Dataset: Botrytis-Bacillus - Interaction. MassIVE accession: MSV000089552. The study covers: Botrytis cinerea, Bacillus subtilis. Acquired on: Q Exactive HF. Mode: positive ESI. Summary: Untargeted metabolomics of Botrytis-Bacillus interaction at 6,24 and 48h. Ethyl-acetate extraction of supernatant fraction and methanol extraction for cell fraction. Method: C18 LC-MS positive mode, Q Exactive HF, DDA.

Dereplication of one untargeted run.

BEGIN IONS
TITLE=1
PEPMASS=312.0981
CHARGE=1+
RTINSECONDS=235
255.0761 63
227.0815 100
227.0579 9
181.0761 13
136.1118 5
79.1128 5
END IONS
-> C16H14N3O4+; most likely C16H13N3O4 as [M+H]+. No structure assigned. Estimated probability 0.93.
Fragment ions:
  m/z 181.0761 C12H9N2+
  m/z 227.0815 C13H11N2O2+ loss of C3H3NO2
  m/z 255.0761 C14H11N2O3+ loss of C2H3NO
Ranked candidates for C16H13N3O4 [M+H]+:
  CC(=O)c1nc(C(=O)NCC(=O)O)cc2c1[nH]c1ccccc12 (in silico), p=0.17
  something else, p=0.83

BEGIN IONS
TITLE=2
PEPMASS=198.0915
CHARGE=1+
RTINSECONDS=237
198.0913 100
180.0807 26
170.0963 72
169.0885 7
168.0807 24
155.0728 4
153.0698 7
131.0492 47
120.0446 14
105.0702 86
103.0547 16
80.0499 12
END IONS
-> Ion formula C13H12NO+; adduct and structure open. Estimated probability 0.99.
Fragment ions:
  m/z 80.0499 C5H6N+
  m/z 103.0547 C8H7+ loss of C5H5NO
  m/z 105.0702 C8H9+ loss of C5H3NO
  m/z 120.0446 C7H6NO+ loss of C6H6
  m/z 131.0492 C9H7O+ loss of C4H5N
  m/z 153.0698 C12H9+ loss of CH3NO
  m/z 168.0807 C12H10N+ loss of CH2O
  m/z 170.0963 C12H12N+ loss of CO
  m/z 180.0807 C13H10N+ loss of H2O
  m/z 198.0913 C13H12NO+ precursor

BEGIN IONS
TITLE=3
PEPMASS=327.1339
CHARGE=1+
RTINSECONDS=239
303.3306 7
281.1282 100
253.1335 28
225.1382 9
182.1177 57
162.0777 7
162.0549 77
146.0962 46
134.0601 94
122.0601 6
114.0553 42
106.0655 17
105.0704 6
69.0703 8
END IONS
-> C18H19N2O4+; most likely C18H18N2O4 as [M+H]+. No structure assigned. Class: Carboxylic acids and derivatives. Estimated probability 0.87.
Fragment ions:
  m/z 69.0703 C5H9+
  m/z 105.0704 C8H9+
  m/z 106.0655 C7H8N+
  m/z 114.0553 C5H8NO2+
  m/z 122.0601 C7H8NO+
  m/z 134.0601 C8H8NO+
  m/z 146.0962 C10H12N+
  m/z 162.0549 C9H8NO2+
  m/z 225.1382 C15H17N2+
  m/z 253.1335 C16H17N2O+ loss of C2H2O3
  m/z 281.1282 C17H17N2O2+ loss of CH2O2

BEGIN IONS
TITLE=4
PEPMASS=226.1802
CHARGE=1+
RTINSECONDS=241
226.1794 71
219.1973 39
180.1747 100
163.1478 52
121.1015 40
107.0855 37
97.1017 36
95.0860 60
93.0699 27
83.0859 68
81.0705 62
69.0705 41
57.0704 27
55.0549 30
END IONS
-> Ion formula C13H24NO2+; adduct and structure open. Estimated probability 1.00.
Fragment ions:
  m/z 55.0549 C4H7+
  m/z 57.0704 C4H9+
  m/z 69.0705 C5H9+
  m/z 81.0705 C6H9+
  m/z 83.0859 C6H11+
  m/z 93.0699 C7H9+
  m/z 95.0860 C7H11+
  m/z 97.1017 C7H13+
  m/z 107.0855 C8H11+
  m/z 121.1015 C9H13+
  m/z 163.1478 C12H19+ loss of CH5NO2
  m/z 180.1747 C12H22N+ loss of CH2O2
  m/z 226.1794 C13H24NO2+ precursor
Ranked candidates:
  13-amino-13-oxotridecanoic acid, NC(=O)CCCCCCCCCCCC(=O)O as [M+H-H2O]+ (in silico), p=0.09
  azacyclotetradecane-2,14-dione, O=C1CCCCCCCCCCCC(=O)N1 as [M+H]+, p=0.03
  12-(methylamino)-12-oxododecanoic acid, CNC(=O)CCCCCCCCCCC(=O)O as [M+H-H2O]+, p=0.03
  something else, p=0.85

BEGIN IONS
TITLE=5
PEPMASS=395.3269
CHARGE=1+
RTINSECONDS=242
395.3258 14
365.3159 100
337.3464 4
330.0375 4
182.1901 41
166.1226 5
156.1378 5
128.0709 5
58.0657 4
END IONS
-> Ion formula C23H43N2O3+; adduct and structure open. Estimated probability 0.97.
Fragment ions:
  m/z 58.0657 C3H8N+
  m/z 128.0709 C6H10NO2+
  m/z 156.1378 C9H18NO+
  m/z 166.1226 C10H16NO+
  m/z 182.1901 C12H24N+
  m/z 365.3159 C22H41N2O2+ loss of CH2O
  m/z 395.3258 C23H43N2O3+ precursor

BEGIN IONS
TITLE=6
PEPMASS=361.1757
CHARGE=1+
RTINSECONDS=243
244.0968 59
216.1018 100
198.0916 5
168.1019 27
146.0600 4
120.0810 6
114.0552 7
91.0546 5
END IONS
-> Best formula C19H24N2O5 as [M+H]+; not identified further.
Fragment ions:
  m/z 91.0546 C7H7+
  m/z 114.0552 C5H8NO2+
  m/z 120.0810 C8H10N+
  m/z 146.0600 C9H8NO+
  m/z 168.1019 C9H14NO2+
  m/z 198.0916 C13H12NO+
  m/z 216.1018 C13H14NO2+
  m/z 244.0968 C14H14NO3+

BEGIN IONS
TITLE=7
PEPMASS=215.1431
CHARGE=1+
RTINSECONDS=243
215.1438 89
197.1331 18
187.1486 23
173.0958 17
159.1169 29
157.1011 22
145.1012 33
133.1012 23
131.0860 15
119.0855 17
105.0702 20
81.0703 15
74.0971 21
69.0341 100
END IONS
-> Ion formula C15H19O+; adduct and structure open. Estimated probability 1.00.
Fragment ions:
  m/z 69.0341 C4H5O+
  m/z 81.0703 C6H9+
  m/z 105.0702 C8H9+
  m/z 119.0855 C9H11+ loss of C6H8O
  m/z 131.0860 C10H11+ loss of C5H8O
  m/z 133.1012 C10H13+ loss of C5H6O
  m/z 145.1012 C11H13+ loss of C4H6O
  m/z 157.1011 C12H13+ loss of C3H6O
  m/z 159.1169 C12H15+ loss of C3H4O
  m/z 173.0958 C12H13O+ loss of C3H6
  m/z 187.1486 C14H19+ loss of CO
  m/z 197.1331 C15H17+ loss of H2O
  m/z 215.1438 C15H19O+ precursor

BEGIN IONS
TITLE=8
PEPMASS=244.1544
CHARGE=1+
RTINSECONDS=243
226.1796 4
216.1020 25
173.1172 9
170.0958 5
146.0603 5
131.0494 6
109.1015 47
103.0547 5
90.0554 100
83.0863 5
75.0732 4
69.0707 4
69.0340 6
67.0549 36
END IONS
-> Ion formula C12H22NO4+; adduct and structure open. Class: Carboxylic acids and derivatives. Estimated probability 1.00.
Fragment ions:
  m/z 67.0549 C5H7+
  m/z 69.0340 C4H5O+
  m/z 69.0707 C5H9+
  m/z 83.0863 C6H11+
  m/z 90.0554 C3H8NO2+
  m/z 103.0547 C8H7+
  m/z 109.1015 C8H13+
  m/z 131.0494 C9H7O+
  m/z 146.0603 C9H8NO+ loss of C3H14O3
  m/z 173.1172 C9H17O3+ loss of C3H5NO

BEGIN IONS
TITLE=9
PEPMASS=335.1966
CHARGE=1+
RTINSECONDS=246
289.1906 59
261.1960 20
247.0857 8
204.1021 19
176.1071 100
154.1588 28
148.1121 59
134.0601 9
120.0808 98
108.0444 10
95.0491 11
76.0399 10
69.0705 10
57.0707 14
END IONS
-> C18H27N2O4+; most likely C18H26N2O4 as [M+H]+. No structure assigned. Class: Carboxylic acids and derivatives. Estimated probability 0.89.
Fragment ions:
  m/z 57.0707 C4H9+
  m/z 69.0705 C5H9+
  m/z 76.0399 C2H6NO2+
  m/z 95.0491 C6H7O+
  m/z 108.0444 C6H6NO+
  m/z 120.0808 C8H10N+
  m/z 134.0601 C8H8NO+
  m/z 148.1121 C10H14N+
  m/z 154.1588 C10H20N+
  m/z 176.1071 C11H14NO+
  m/z 204.1021 C12H14NO2+
  m/z 261.1960 C16H25N2O+ loss of C2H2O3
  m/z 289.1906 C17H25N2O2+ loss of CH2O2

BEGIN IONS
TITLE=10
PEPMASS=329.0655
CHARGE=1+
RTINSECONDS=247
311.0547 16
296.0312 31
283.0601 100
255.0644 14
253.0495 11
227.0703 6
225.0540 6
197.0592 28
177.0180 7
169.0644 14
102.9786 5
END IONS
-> C17H13O7+; most likely C17H12O7 as [M+H]+. No structure assigned. Estimated probability 0.96.
Fragment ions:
  m/z 169.0644 C12H9O+
  m/z 177.0180 C9H5O4+
  m/z 197.0592 C13H9O2+
  m/z 227.0703 C14H11O3+
  m/z 253.0495 C15H9O4+ loss of C2H4O3
  m/z 283.0601 C16H11O5+ loss of CH2O2
  m/z 311.0547 C17H11O6+ loss of H2O

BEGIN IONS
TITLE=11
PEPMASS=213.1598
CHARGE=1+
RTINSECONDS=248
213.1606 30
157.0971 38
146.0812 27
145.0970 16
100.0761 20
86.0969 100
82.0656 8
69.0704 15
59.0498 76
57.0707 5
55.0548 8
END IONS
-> Ion formula C11H21N2O2+; adduct and structure open. Estimated probability 0.97.
Fragment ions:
  m/z 55.0548 C4H7+
  m/z 57.0707 C4H9+
  m/z 59.0498 C3H7O+
  m/z 69.0704 C5H9+
  m/z 82.0656 C5H8N+
  m/z 86.0969 C5H12N+
  m/z 100.0761 C5H10NO+
  m/z 145.0970 C6H13N2O2+ loss of C5H8
  m/z 157.0971 C7H13N2O2+ loss of C4H8
  m/z 213.1606 C11H21N2O2+ precursor

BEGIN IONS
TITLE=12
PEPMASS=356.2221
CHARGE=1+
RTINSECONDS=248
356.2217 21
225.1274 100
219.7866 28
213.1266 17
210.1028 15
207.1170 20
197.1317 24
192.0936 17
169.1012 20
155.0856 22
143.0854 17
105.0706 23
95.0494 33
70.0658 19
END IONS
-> Ion formula C22H30NO3+; adduct and structure open. Estimated probability 0.96.
Fragment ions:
  m/z 70.0658 C4H8N+
  m/z 95.0494 C6H7O+
  m/z 105.0706 C8H9+
  m/z 143.0854 C11H11+
  m/z 155.0856 C12H11+
  m/z 169.1012 C13H13+
  m/z 192.0936 C15H12+•
  m/z 207.1170 C16H15+
  m/z 225.1274 C16H17O+
  m/z 356.2217 C22H30NO3+ precursor

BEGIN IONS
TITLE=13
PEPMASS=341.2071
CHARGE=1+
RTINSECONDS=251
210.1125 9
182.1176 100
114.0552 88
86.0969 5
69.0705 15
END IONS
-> C17H29N2O5+; most likely C17H28N2O5 as [M+H]+. No structure assigned. Class: Carboxylic acids and derivatives. Estimated probability 0.90.
Fragment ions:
  m/z 69.0705 C5H9+
  m/z 86.0969 C5H12N+
  m/z 114.0552 C5H8NO2+
  m/z 182.1176 C10H16NO2+
  m/z 210.1125 C11H16NO3+

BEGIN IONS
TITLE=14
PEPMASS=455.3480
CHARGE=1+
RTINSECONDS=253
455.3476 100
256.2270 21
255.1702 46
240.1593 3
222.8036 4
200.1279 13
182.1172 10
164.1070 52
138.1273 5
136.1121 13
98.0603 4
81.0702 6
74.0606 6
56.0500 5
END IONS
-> Ion formula C25H47N2O5+; adduct and structure open. Estimated probability 0.98.
Fragment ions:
  m/z 56.0500 C3H6N+
  m/z 74.0606 C3H8NO+
  m/z 81.0702 C6H9+
  m/z 98.0603 C5H8NO+
  m/z 136.1121 C9H14N+
  m/z 138.1273 C9H16N+
  m/z 164.1070 C10H14NO+
  m/z 182.1172 C10H16NO2+
  m/z 200.1279 C10H18NO3+
  m/z 240.1593 C13H22NO3+
  m/z 255.1702 C13H23N2O3+
  m/z 256.2270 C15H30NO2+
  m/z 455.3476 C25H47N2O5+ precursor

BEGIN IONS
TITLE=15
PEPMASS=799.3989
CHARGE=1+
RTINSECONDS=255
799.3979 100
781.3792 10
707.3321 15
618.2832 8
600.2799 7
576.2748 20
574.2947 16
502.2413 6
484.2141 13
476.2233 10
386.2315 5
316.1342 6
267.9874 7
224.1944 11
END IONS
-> Unknown.

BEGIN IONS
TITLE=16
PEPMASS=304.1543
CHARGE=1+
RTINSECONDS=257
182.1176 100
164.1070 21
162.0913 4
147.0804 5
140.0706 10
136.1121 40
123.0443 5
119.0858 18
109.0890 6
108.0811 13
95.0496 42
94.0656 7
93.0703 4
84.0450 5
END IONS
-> Ion formula C17H22NO4+; adduct and structure open. Estimated probability 1.00.
Fragment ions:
  m/z 84.0450 C4H6NO+
  m/z 93.0703 C7H9+
  m/z 94.0656 C6H8N+
  m/z 95.0496 C6H7O+
  m/z 108.0811 C7H10N+
  m/z 119.0858 C9H11+
  m/z 123.0443 C7H7O2+
  m/z 136.1121 C9H14N+
  m/z 140.0706 C7H10NO2+
  m/z 147.0804 C10H11O+
  m/z 162.0913 C10H12NO+
  m/z 164.1070 C10H14NO+
  m/z 182.1176 C10H16NO2+

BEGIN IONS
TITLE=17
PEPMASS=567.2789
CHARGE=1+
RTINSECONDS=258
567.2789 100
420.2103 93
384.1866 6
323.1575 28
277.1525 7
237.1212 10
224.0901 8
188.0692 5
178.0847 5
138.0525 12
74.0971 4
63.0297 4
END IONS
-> C28H40N4NaO7+; most likely C28H40N4O7 as [M+Na]+. No structure assigned. Class: Carboxylic acids and derivatives. Estimated probability 0.98.
Fragment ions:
  m/z 74.0971 C4H12N+
  m/z 138.0525 C5H9NNaO2+
  m/z 178.0847 C8H13NNaO2+
  m/z 188.0692 C9H11NNaO2+
  m/z 224.0901 C9H15NNaO4+
  m/z 237.1212 C10H18N2NaO3+
  m/z 277.1525 C13H22N2NaO3+
  m/z 420.2103 C19H31N3NaO6+
  m/z 567.2789 C28H40N4NaO7+ precursor

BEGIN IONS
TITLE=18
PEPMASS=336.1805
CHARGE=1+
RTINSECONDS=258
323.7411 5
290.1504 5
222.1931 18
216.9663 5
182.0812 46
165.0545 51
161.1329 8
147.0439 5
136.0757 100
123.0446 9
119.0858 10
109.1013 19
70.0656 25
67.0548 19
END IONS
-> C18H26NO5+; most likely C18H25NO5 as [M+H]+. No structure assigned. Class: Carboxylic acids and derivatives. Estimated probability 0.96.
Fragment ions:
  m/z 67.0548 C5H7+
  m/z 70.0656 C4H8N+
  m/z 109.1013 C8H13+
  m/z 119.0858 C9H11+
  m/z 123.0446 C7H7O2+
  m/z 136.0757 C8H10NO+
  m/z 147.0439 C9H7O2+
  m/z 161.1329 C12H17+
  m/z 165.0545 C9H9O3+
  m/z 182.0812 C9H12NO3+
Ranked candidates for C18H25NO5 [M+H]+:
  3-(4-hydroxyphenyl)-2-(3-oxononanoylamino)propanoic acid, CCCCCCC(=O)CC(=O)NC(Cc1ccc(O)cc1)C(=O)O, p=0.19
  CC(=O)CCCCCCC(=O)NC(Cc1ccc(O)cc1)C(=O)O (in silico), p=0.09
  something else, p=0.72

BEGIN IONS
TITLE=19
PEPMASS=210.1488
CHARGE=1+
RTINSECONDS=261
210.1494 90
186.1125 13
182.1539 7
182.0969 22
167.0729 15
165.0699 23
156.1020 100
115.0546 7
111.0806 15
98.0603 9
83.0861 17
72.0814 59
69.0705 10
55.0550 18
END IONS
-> Ion formula C12H20NO2+; adduct and structure open. Estimated probability 0.99.
Fragment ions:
  m/z 55.0550 C4H7+
  m/z 69.0705 C5H9+
  m/z 72.0814 C4H10N+
  m/z 83.0861 C6H11+
  m/z 98.0603 C5H8NO+
  m/z 111.0806 C7H11O+ loss of C5H9NO
  m/z 115.0546 C9H7+ loss of C3H13NO2
  m/z 156.1020 C8H14NO2+ loss of C4H6
  m/z 182.1539 C11H20NO+ loss of CO
  m/z 210.1494 C12H20NO2+ precursor

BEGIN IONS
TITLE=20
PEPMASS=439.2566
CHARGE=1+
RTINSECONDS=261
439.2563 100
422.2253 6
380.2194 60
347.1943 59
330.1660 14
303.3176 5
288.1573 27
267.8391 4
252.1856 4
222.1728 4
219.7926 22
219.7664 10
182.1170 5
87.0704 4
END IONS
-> Not annotated.

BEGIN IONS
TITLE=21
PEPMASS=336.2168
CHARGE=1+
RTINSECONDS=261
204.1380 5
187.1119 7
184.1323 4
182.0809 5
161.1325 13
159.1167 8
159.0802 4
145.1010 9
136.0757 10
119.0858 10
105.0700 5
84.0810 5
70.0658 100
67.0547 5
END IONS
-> Ion formula C19H30NO4+; adduct and structure open. Estimated probability 0.99.
Fragment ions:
  m/z 67.0547 C5H7+
  m/z 70.0658 C4H8N+
  m/z 84.0810 C5H10N+
  m/z 105.0700 C8H9+
  m/z 119.0858 C9H11+
  m/z 136.0757 C8H10NO+
  m/z 145.1010 C11H13+
  m/z 159.0802 C11H11O+
  m/z 159.1167 C12H15+
  m/z 161.1325 C12H17+
  m/z 182.0809 C9H12NO3+
  m/z 187.1119 C13H15O+
  m/z 204.1380 C13H18NO+

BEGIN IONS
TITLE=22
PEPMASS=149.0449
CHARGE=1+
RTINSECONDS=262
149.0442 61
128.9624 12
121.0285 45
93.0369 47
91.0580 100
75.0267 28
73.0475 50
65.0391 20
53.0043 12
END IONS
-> Not annotated.

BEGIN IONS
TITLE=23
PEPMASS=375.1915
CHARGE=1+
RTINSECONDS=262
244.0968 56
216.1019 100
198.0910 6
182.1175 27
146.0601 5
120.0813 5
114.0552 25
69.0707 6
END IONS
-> C20H27N2O5+; most likely C20H26N2O5 as [M+H]+. No structure assigned. Class: Carboxylic acids and derivatives. Estimated probability 0.82.
Fragment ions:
  m/z 69.0707 C5H9+
  m/z 114.0552 C5H8NO2+
  m/z 120.0813 C8H10N+
  m/z 146.0601 C9H8NO+
  m/z 182.1175 C10H16NO2+
  m/z 198.0910 C13H12NO+
  m/z 216.1019 C13H14NO2+
  m/z 244.0968 C14H14NO3+

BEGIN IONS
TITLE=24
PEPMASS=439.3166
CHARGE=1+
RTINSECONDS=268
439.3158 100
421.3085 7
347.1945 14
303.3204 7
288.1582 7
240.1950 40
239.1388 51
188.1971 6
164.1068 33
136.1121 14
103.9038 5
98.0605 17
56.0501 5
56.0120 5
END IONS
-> Ion formula C24H43N2O5+; adduct and structure open. Estimated probability 0.99.
Fragment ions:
  m/z 56.0501 C3H6N+
  m/z 98.0605 C5H8NO+
  m/z 136.1121 C9H14N+
  m/z 164.1068 C10H14NO+
  m/z 239.1388 C12H19N2O3+
  m/z 439.3158 C24H43N2O5+ precursor

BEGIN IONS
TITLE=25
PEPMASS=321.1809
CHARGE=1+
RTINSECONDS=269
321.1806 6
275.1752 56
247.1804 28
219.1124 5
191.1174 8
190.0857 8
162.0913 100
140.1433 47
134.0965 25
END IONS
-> C17H25N2O4+; most likely C17H24N2O4 as [M+H]+. No structure assigned. Class: Carboxylic acids and derivatives. Estimated probability 0.93.
Fragment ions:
  m/z 134.0965 C9H12N+
  m/z 140.1433 C9H18N+
  m/z 162.0913 C10H12NO+
  m/z 190.0857 C11H12NO2+
  m/z 191.1174 C11H15N2O+
  m/z 219.1124 C12H15N2O2+
  m/z 247.1804 C15H23N2O+ loss of C2H2O3
  m/z 275.1752 C16H23N2O2+ loss of CH2O2
  m/z 321.1806 C17H25N2O4+ precursor

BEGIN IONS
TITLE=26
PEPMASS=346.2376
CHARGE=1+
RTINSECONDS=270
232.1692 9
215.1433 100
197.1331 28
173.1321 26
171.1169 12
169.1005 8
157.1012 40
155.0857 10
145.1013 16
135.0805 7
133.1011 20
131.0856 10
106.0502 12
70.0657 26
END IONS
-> Ion formula C21H32NO3+; adduct and structure open. Estimated probability 1.00.
Fragment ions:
  m/z 70.0657 C4H8N+
  m/z 106.0502 C3H8NO3+
  m/z 131.0856 C10H11+
  m/z 133.1011 C10H13+
  m/z 135.0805 C9H11O+
  m/z 145.1013 C11H13+
  m/z 155.0857 C12H11+
  m/z 157.1012 C12H13+
  m/z 171.1169 C13H15+
  m/z 173.1321 C13H17+
  m/z 197.1331 C15H17+
  m/z 215.1433 C15H19O+
  m/z 232.1692 C15H22NO+

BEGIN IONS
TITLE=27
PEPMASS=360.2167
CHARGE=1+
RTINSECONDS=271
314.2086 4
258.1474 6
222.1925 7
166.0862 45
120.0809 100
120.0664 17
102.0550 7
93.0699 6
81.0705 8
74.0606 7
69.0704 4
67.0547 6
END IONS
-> Ion formula C21H30NO4+; adduct and structure open. Class: Carboxylic acids and derivatives. Estimated probability 1.00.
Fragment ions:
  m/z 67.0547 C5H7+
  m/z 69.0704 C5H9+
  m/z 74.0606 C3H8NO+
  m/z 81.0705 C6H9+
  m/z 93.0699 C7H9+
  m/z 102.0550 C4H8NO2+
  m/z 120.0664 C4H10NO3+
  m/z 120.0809 C8H10N+
  m/z 166.0862 C9H12NO2+

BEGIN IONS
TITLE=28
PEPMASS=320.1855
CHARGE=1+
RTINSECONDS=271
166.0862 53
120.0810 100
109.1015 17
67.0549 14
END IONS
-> Level 3: related to the [M+H]+ ion of 3-hydroxynonanoyl phenylalanine, CCCCCCC(O)CC(=O)NC(Cc1ccccc1)C(=O)O, with -H2 (-2.0157 Da). That gives C18H25NO4 ([M+H]+). Probably two fewer hydrogens (one more ring or double bond); the site is not known. The scaffold is a hypothesis.
Fragment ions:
  m/z 67.0549 C5H7+
  m/z 109.1015 C8H13+
  m/z 120.0810 C8H10N+
  m/z 166.0862 C9H12NO2+

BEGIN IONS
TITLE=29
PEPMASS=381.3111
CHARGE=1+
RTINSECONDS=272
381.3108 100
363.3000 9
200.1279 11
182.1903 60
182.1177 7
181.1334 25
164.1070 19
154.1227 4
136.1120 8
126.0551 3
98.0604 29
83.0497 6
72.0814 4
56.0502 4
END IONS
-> C22H41N2O3+; most likely C22H40N2O3 as [M+H]+. No structure assigned. Estimated probability 0.87.
Fragment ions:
  m/z 56.0502 C3H6N+
  m/z 72.0814 C4H10N+
  m/z 83.0497 C5H7O+
  m/z 98.0604 C5H8NO+
  m/z 126.0551 C6H8NO2+
  m/z 136.1120 C9H14N+
  m/z 154.1227 C9H16NO+
  m/z 164.1070 C10H14NO+
  m/z 181.1334 C10H17N2O+
  m/z 182.1177 C10H16NO2+
  m/z 182.1903 C12H24N+
  m/z 200.1279 C10H18NO3+
  m/z 363.3000 C22H39N2O2+ loss of H2O
  m/z 381.3108 C22H41N2O3+ precursor
Ranked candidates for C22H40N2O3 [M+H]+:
  CC1(C)CC2(CC(C)(C)N1O)OC1(CCCCCCCCCCC1)NC2=O, p=0.29
  CC1(C)CC2(CC(C)(CO)N1)OC1(CCCCCCCCCCC1)NC2=O (in silico), p=0.04
  something else, p=0.67

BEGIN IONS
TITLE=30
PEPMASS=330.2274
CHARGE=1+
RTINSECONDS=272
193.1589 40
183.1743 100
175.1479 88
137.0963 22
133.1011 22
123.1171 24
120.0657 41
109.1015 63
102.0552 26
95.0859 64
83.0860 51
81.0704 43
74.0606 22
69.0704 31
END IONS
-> C17H32NO5+; most likely C17H31NO5 as [M+H]+. No structure assigned. Estimated probability 0.75.
Fragment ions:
  m/z 69.0704 C5H9+
  m/z 74.0606 C3H8NO+
  m/z 81.0704 C6H9+
  m/z 83.0860 C6H11+
  m/z 95.0859 C7H11+
  m/z 102.0552 C4H8NO2+
  m/z 109.1015 C8H13+
  m/z 120.0657 C4H10NO3+
  m/z 123.1171 C9H15+
  m/z 133.1011 C10H13+
  m/z 137.0963 C9H13O+
  m/z 175.1479 C13H19+
  m/z 183.1743 C12H23O+
  m/z 193.1589 C13H21O+
